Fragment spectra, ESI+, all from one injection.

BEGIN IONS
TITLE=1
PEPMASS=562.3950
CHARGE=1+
562.3969 38 C29H56NO9+ (precursor)
544.3839 32
526.3734 42 C29H52NO7+
512.3580 170 C28H50NO7+
494.3472 122 C28H48NO6+
444.2990 50
412.2687 52
390.2485 181 C19H36NO7+
372.2382 50 C19H34NO6+
236.1492 999 C10H22NO5+
162.1124 37
144.1019 83 C7H14NO2+
60.0812 26
58.0656 62 C3H8N+
END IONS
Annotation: Tentative composition C29H56NO9+. RT = 4.2 min

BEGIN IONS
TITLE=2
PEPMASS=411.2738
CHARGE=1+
393.0370 402
375.2534 550 C23H35O4+
357.2423 684 C23H33O3+
339.2319 391 C23H31O2+
233.1171 452
225.1848 366 C14H25O2+
215.1068 912 C14H15O2+
207.1741 381 C14H23O+
203.1066 999 C13H15O2+
181.0859 450 C10H13O3+
163.0752 768 C10H11O2+
121.0648 422 C8H9O+
95.0855 358 C7H11+
81.0701 401 C6H9+
END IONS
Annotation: Tentative composition C23H39O6+. RT = 4.2 min

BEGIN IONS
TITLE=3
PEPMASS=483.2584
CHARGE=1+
321.2057 764 C19H29O4+
247.1694 268 C16H23O2+
229.1585 999 C16H21O+
211.1479 483 C16H19+
201.1634 292 C15H21+
187.1480 942 C14H19+
185.1326 203 C14H17+
169.1010 274 C13H13+
145.1011 322 C11H13+
131.0856 192 C10H11+
97.0284 185 C5H5O2+
91.0389 277 C3H7O3+
85.0285 329 C4H5O2+
61.0288 221 C2H5O2+
END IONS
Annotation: Composition C25H39O9+; not identified further. RT = 4.2 min

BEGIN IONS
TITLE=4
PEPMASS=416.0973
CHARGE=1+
416.0973 480 C20H18NO9+ (precursor)
398.0869 999 C20H16NO8+
357.0607 57 C18H13O8+
354.0962 33
339.0499 917 C18H11O7+
327.0499 93 C17H11O7+
313.0708 67 C17H13O6+
311.0549 49 C17H11O6+
303.0498 158 C15H11O7+
295.0600 100 C17H11O5+
285.0393 903 C15H9O6+
283.0595 34
267.0652 88 C16H11O4+
221.0681 42
END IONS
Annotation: Composition C20H18NO9+; not identified further. RT = 4.3 min

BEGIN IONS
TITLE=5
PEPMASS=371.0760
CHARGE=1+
353.0655 999 C19H13O7+
327.0856 37
325.0707 49 C18H13O6+
321.0388 43
317.0649 21
312.0625 37
299.0550 199 C16H11O6+
269.0443 103 C15H9O5+
241.0493 57 C14H9O4+
193.0496 47 C10H9O4+
85.0285 155 C4H5O2+
END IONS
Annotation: Composition C19H15O8+; not identified further. RT = 4.3 min

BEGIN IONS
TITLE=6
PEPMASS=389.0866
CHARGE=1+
389.0855 199 C19H17O9+ (precursor)
371.0770 236 C19H15O8+
370.9630 58
353.0656 999 C19H13O7+
339.0502 122 C18H11O7+
299.0551 292 C16H11O6+
285.0405 183
284.0312 52
269.0436 92 C15H9O5+
267.0294 59
193.0496 60 C10H9O4+
85.0286 80 C4H5O2+
81.0699 62 C6H9+
67.0546 62 C5H7+
END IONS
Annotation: Composition C19H17O9+; not identified further. RT = 4.4 min

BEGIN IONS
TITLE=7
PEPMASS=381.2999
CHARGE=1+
363.2887 567 C23H39O3+
345.2787 999 C23H37O2+
183.1742 500
171.1167 426
135.1167 405
133.1011 683
121.1011 504
119.0855 586 C9H11+
109.1012 745 C8H13+
95.0855 930 C7H11+
93.0699 465 C7H9+
81.0701 758 C6H9+
67.0546 482 C5H7+
57.0704 455 C4H9+
END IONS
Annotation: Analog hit: Androstane-3,17-diol | CC12CCC3C(CCC4CC(O)CCC43C)C1CCC2O | [M+H]+ | delta +88.0524 | +C4H8O2. 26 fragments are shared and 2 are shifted. Formula C23H40O4, [M+H]+. Treat the relationship as a lead only. RT = 4.4 min

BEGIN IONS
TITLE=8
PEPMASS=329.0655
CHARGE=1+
311.0549 282 C17H11O6+
275.0549 147 C14H11O6+
257.0444 999 C14H9O5+
END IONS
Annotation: Composition C17H13O7+; not identified further. RT = 4.4 min

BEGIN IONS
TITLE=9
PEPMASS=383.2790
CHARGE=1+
347.2579 999 C22H35O3+
329.2474 498
319.2625 457
167.1067 640 C10H15O2+
147.1170 372 C11H15+
121.1012 571
119.0854 381 C9H11+
109.1012 538 C8H13+
107.0856 595 C8H11+
95.0855 926 C7H11+
93.0699 514 C7H9+
81.0700 948 C6H9+
67.0546 547 C5H7+
57.0704 482 C4H9+
END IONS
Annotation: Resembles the [M+H]+ spectrum of FA 20:3;O2 (m/z 339.2530); the precursor differs by +C2H4O. 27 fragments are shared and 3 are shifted. That gives C22H38O5 ([M+H]+). The formula is firmer than the structure. RT = 4.4 min

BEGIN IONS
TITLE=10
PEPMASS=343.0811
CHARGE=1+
325.0705 314 C18H13O6+
289.0705 142 C15H13O6+
271.0600 999 C15H11O5+
END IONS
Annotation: Composition C18H15O7+; not identified further. RT = 4.6 min

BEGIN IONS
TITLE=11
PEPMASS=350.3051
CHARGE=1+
350.3053 999 C22H40NO2+ (precursor)
332.2954 103 C22H38NO+
144.1384 19 C8H18NO+
137.0960 24 C9H13O+
133.1012 16
109.1011 15 C8H13+
107.0854 16 C8H11+
95.0854 26 C7H11+
81.0700 22 C6H9+
74.0603 15 C3H8NO+
67.0545 19 C5H7+
58.0656 54 C3H8N+
57.0704 16 C4H9+
57.0340 17 C3H5O+
END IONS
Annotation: Composition C22H40NO2+; not identified further. RT = 4.6 min

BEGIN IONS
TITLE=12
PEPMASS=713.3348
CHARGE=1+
713.3359 999 C33H54NaO15+ (precursor)
551.2825 750 C27H44NaO10+
421.1253 99
389.2301 153 C21H34NaO5+
365.1055 233 C12H22NaO11+
351.0496 84 C19H11O7+
347.0941 111 C12H20NaO10+
339.0506 132 C18H11O7+
285.0392 273 C15H9O6+
271.2704 66
203.0528 90 C6H12NaO6+
END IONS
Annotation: C33H54NaO15+; most likely C33H54O15 as [M+Na]+. No structure assigned. RT = 4.7 min

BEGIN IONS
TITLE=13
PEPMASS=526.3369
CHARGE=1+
526.3368 343 C28H48NO8+ (precursor)
508.3264 102 C28H46NO7+
236.1492 999 C10H22NO5+
162.1123 39
144.1019 83 C7H14NO2+
60.0812 39
59.0734 22
58.0656 71 C3H8N+
END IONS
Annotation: Composition C28H48NO8+; not identified further. RT = 4.7 min

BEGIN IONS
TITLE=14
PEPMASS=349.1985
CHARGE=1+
349.1986 999 C18H30NaO5+ (precursor)
331.2632 74
137.0960 86 C9H13O+
133.1011 113
119.0855 132 C9H11+
109.1012 72 C8H13+
107.0856 70 C8H11+
105.0699 91 C8H9+
95.0855 122 C7H11+
93.0699 84 C7H9+
91.0542 73 C7H7+
81.0700 136 C6H9+
67.0545 89 C5H7+
57.0704 80 C4H9+
END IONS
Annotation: Composition C18H30NaO5+; not identified further. This ion alone may not settle the call. RT = 4.7 min

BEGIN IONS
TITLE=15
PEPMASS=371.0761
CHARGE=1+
353.0656 999 C19H13O7+
339.0511 22
327.0861 35
325.0701 51 C18H13O6+
321.0391 48
312.0628 32
299.0550 193 C16H11O6+
285.0394 33
269.0445 107 C15H9O5+
267.0296 34
241.0496 53 C14H9O4+
239.0341 24
193.0495 55 C10H9O4+
85.0285 179 C4H5O2+
END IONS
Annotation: Composition C19H15O8+; not identified further. RT = 4.8 min

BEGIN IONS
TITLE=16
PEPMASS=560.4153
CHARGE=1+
560.4186 83 C30H58NO8+ (precursor)
542.4073 71
524.2544 47
514.3721 69
496.3630 344 C28H50NO6+
478.3534 104 C28H48NO5+
236.1493 999 C10H22NO5+
162.1125 47 C7H16NO3+
144.1020 79 C7H14NO2+
60.0812 30
59.0734 25
58.0656 78 C3H8N+
END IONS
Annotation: Level 4: C30H57NO8 | [M+H]+. RT = 4.8 min

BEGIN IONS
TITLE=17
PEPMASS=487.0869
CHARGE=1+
371.0760 110 C19H15O8+
357.0604 105 C18H13O8+
353.0655 527 C19H13O7+
339.0499 999 C18H11O7+
321.0392 921
299.0547 66 C16H11O6+
293.0443 41 C17H9O5+
285.0393 762 C15H9O6+
269.0444 48 C15H9O5+
267.0287 884
241.0495 27
239.0337 262
211.0384 51 C13H7O3+
85.0285 81 C4H5O2+
END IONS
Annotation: Composition C23H19O12+; not identified further. RT = 4.8 min

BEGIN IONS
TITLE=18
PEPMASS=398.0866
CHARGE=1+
398.0869 876 C20H16NO8+ (precursor)
380.0760 225 C20H14NO7+
339.0499 999 C18H11O7+
327.0499 111 C17H11O7+
324.0262 103
311.0547 95 C17H11O6+
303.0497 166 C15H11O7+
295.0604 167 C17H11O5+
285.0392 671 C15H9O6+
283.0600 54 C16H11O5+
269.0453 74 C15H9O5+
267.0653 159 C16H11O4+
200.2005 90
186.1849 112
END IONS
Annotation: Composition C20H16NO8+; not identified further. RT = 4.9 min

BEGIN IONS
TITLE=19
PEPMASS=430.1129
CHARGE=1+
430.1129 480 C21H20NO9+ (precursor)
412.1026 235 C21H18NO8+
398.0869 628 C20H16NO8+
357.0603 100 C18H13O8+
341.0648 36
339.0499 971 C18H11O7+
327.0498 77 C17H11O7+
313.0709 46 C17H13O6+
311.0547 53 C17H11O6+
303.0498 66 C15H11O7+
295.0599 110 C17H11O5+
285.0392 999 C15H9O6+
267.0652 91 C16H11O4+
221.0685 50
END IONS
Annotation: Composition C21H20NO9+; not identified further. Likely class: Depsides and depsidones. RT = 4.9 min

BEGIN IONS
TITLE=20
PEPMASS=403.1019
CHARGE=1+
403.1024 112 C20H19O9+ (precursor)
385.0918 75 C20H17O8+
371.0755 62 C19H15O8+
353.0655 999 C19H13O7+
339.0499 271 C18H11O7+
321.0392 217
299.0549 400 C16H11O6+
285.0391 184 C15H9O6+
284.0310 72
269.0443 66 C15H9O5+
267.0288 201
239.0338 72
193.0495 44 C10H9O4+
85.0285 92 C4H5O2+
END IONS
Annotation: C20H19O9+; most likely C20H18O9 as [M+H]+. No structure assigned. RT = 4.9 min

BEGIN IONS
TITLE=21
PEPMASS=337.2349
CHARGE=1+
337.2347 999 C18H34NaO4+ (precursor)
319.2250 72 C18H32NaO3+
291.1956 72
273.1848 100
179.1429 125 C12H19O+
133.1010 75
119.0853 64 C9H11+
109.1012 66 C8H13+
109.0648 122 C7H9O+
107.0855 85 C8H11+
95.0854 123 C7H11+
93.0699 78 C7H9+
81.0700 194 C6H9+
67.0546 86 C5H7+
END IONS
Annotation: Composition C18H34NaO4+; not identified further. This ion alone may not settle the call. RT = 5.0 min

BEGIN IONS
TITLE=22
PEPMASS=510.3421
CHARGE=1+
510.3425 457 C28H48NO7+ (precursor)
492.3323 120 C28H46NO6+
236.1493 999 C10H22NO5+
162.1122 36
144.1020 166 C7H14NO2+
87.0438 28
60.0812 44 C3H10N+
59.0734 30
58.0656 79 C3H8N+
END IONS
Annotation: Composition C28H48NO7+; not identified further. RT = 5.0 min

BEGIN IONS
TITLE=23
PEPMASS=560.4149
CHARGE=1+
542.4041 99 C30H56NO7+
528.3908 39
514.3726 93 C28H52NO7+
496.3627 396 C28H50NO6+
478.3517 113 C28H48NO5+
236.1492 999 C10H22NO5+
162.1125 33
144.1018 79 C7H14NO2+
95.0856 25
67.0545 23
60.0813 27
58.0656 65 C3H8N+
END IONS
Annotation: Ion C30H58NO8+; neutral C30H57NO8, RDBE 3; structure open. RT = 5.2 min

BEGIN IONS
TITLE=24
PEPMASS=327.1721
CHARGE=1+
309.1609 226 C18H26ClO2+
273.1848 999 C18H25O2+
161.0961 300 C11H13O+
133.1011 203
119.0855 221 C9H11+
109.0648 950 C7H9O+
105.0699 211 C8H9+
95.0855 280 C7H11+
95.0491 322 C6H7O+
93.0699 259 C7H9+
91.0542 202 C7H7+
81.0700 945 C6H9+
79.0544 279 C6H7+
67.0546 336 C5H7+
END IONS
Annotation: Level 4: C18H28ClO3+. RT = 5.6 min

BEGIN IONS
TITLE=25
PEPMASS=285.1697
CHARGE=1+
285.1688 530 C15H25O5+ (precursor)
211.1327 618 C12H19O3+
193.1222 999 C12H17O2+
175.1117 313 C12H15O+
157.1011 244 C12H13+
147.1167 302 C11H15+
119.0855 226 C9H11+
111.0804 201 C7H11O+
95.0491 362 C6H7O+
91.0542 196 C7H7+
85.0285 370 C4H5O2+
83.0856 450 C6H11+
81.0700 228 C6H9+
81.0336 749 C5H5O+
END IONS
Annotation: Composition C15H25O5+; not identified further. Likely class: Fatty Acyls. RT = 5.6 min

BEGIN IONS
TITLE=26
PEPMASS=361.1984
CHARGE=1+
361.1983 999 C19H30NaO5+ (precursor)
343.0140 16
332.9931 11
314.9821 35
275.1616 346 C15H24NaO3+
237.1096 252 C11H18NaO4+
230.9609 40
183.0650 37 C9H11O4+
169.0494 13
155.0338 70 C7H7O4+
109.0259 10
95.0855 10
83.0128 30 C4H3O2+
81.0700 10
END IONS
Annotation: C19H30NaO5+; most likely C19H30O5 as [M+Na]+. No structure assigned. RT = 5.8 min

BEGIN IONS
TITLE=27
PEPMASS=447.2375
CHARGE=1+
133.1011 314
125.0232 999 C6H5O3+
121.1011 353
119.0854 370 C9H11+
107.0855 324 C8H11+
105.0698 371 C8H9+
97.0284 485 C5H5O2+
95.0855 351 C7H11+
93.0699 682 C7H9+
91.0542 404 C7H7+
81.0700 394 C6H9+
79.0544 586 C6H7+
69.0338 875 C4H5O+
67.0545 407 C5H7+
END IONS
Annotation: Composition C25H35O7+; not identified further. RT = 5.9 min

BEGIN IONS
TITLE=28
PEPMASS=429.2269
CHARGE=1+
429.2272 999 C25H33O6+ (precursor)
145.1012 335 C11H13+
133.1010 299
131.0855 396 C10H11+
119.0855 362 C9H11+
109.0284 305 C6H5O2+
105.0699 396 C8H9+
103.0390 504 C4H7O3+
93.0699 426 C7H9+
91.0543 350 C7H7+
81.0700 320 C6H9+
81.0337 339 C5H5O+
79.0544 412 C6H7+
57.0340 460 C3H5O+
END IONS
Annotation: Composition C25H33O6+; not identified further. RT = 5.9 min

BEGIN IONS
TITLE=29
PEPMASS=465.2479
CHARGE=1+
333.2061 577 C20H29O4+
231.1744 719 C16H23O+
213.1637 997 C16H21+
189.1638 999 C14H21+
157.0496 648 C7H9O4+
133.1011 542
125.0233 679 C6H5O3+
119.0856 543 C9H11+
103.0390 927 C4H7O3+
97.0285 507 C5H5O2+
95.0855 561 C7H11+
93.0699 600 C7H9+
79.0545 487 C6H7+
57.0340 658 C3H5O+
END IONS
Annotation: Composition C25H37O8+; not identified further. RT = 5.9 min

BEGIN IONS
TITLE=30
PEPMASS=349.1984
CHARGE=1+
349.1978 999 C18H30NaO5+ (precursor)
277.2161 448
165.1274 227 C11H17O+
121.1011 271
113.0960 581 C7H13O+
109.1011 494 C8H13+
107.0855 300 C8H11+
95.0855 735 C7H11+
93.0699 360 C7H9+
85.1012 562 C6H13+
81.0700 717 C6H9+
79.0544 222 C6H7+
67.0546 579 C5H7+
57.0704 228 C4H9+
END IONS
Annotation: Composition C18H30NaO5+; not identified further. This ion alone may not settle the call. RT = 6.0 min

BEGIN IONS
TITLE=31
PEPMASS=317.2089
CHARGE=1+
317.2090 999 C18H30NaO3+ (precursor)
299.1990 195 C18H28NaO2+
161.1327 50 C12H17+
147.1167 64 C11H15+
145.1015 50 C11H13+
133.1010 51
119.0855 80 C9H11+
105.0699 47 C8H9+
95.0856 49 C7H11+
93.0699 44 C7H9+
91.0542 55 C7H7+
83.0858 35 C6H11+
81.0702 49 C6H9+
67.0545 41 C5H7+
END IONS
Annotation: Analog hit: FA 18:3 | [M+Na]+ | delta +15.9949 | +O. 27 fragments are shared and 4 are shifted. Ion C18H30NaO3+, neutral C18H30O3. Treat the relationship as a lead only. RT = 6.0 min

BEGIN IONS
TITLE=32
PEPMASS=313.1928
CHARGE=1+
313.1930 999 C18H30ClO2+ (precursor)
277.2160 558 C18H29O2+
149.1325 453 C11H17+
147.1167 469 C11H15+
135.1166 719
121.1011 724
107.0855 749 C8H11+
95.0855 943 C7H11+
93.0699 845 C7H9+
83.0856 463 C6H11+
81.0700 967 C6H9+
79.0544 440 C6H7+
67.0545 597 C5H7+
57.0703 426 C4H9+
END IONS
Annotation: Precursor ion composition C18H30ClO2+; no structure assigned. RT = 6.3 min

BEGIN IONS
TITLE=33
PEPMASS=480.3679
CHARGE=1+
480.3683 999 C28H50NO5+ (precursor)
436.3785 65 C27H50NO3+
393.3002 39 C24H41O4+
200.1284 54 C10H18NO3+
162.1125 88 C7H16NO3+
144.1019 878 C7H14NO2+
113.0597 70 C6H9O2+
100.1121 33
85.0286 33
81.0700 37 C6H9+
67.0546 41 C5H7+
59.0734 53
58.0656 115 C3H8N+
57.0339 37 C3H5O+
END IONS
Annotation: Tentative composition C28H50NO5+. RT = 6.4 min

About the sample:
Source given for the study: environmental samples
MS platform: Q Exactive
Preparation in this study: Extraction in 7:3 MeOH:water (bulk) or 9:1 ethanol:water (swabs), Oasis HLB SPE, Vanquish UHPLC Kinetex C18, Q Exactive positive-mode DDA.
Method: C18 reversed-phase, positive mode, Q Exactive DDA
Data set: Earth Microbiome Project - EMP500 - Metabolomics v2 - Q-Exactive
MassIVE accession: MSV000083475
